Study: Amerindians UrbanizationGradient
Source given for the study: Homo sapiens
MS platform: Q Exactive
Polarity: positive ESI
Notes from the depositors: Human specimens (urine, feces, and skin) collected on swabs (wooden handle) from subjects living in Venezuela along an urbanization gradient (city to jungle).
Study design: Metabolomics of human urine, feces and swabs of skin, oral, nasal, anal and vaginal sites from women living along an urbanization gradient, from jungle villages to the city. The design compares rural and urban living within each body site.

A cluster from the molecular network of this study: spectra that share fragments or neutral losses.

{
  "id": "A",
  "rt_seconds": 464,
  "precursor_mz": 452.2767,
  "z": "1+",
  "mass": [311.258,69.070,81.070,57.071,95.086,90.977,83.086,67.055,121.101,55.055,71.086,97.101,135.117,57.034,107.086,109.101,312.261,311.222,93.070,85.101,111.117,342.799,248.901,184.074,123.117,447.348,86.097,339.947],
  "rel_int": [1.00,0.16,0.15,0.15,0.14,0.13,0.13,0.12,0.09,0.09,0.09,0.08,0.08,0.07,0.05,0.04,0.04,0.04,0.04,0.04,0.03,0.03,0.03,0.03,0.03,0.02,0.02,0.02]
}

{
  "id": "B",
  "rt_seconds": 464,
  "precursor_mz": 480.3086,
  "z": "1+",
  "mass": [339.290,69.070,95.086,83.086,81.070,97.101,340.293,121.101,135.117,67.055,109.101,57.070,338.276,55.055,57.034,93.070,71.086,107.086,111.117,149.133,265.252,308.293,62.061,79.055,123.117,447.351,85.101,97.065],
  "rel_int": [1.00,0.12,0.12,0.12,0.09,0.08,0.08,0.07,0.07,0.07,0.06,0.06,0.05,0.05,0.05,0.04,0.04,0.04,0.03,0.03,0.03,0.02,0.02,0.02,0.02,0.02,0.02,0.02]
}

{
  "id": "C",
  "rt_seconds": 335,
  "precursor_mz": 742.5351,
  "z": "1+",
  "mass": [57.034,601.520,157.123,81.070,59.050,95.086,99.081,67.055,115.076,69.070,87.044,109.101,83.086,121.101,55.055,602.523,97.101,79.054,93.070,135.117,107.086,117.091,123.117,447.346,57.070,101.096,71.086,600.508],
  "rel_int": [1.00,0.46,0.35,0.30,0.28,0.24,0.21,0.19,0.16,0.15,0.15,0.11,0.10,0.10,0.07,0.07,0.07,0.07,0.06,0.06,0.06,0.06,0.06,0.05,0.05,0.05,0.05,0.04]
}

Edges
B = A +C2H4 (28.032)
C = B +C18H30O (262.227)

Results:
B: Level 3: LPE 18:1 | C23H46NO7P | [M+H]+.
A: [M+H]+ of LPE 16:1, C21H42NO7P (rule-based lipid annotation).
C: Level 3: PE 36:3 | C41H76NO8P | [M+H]+.
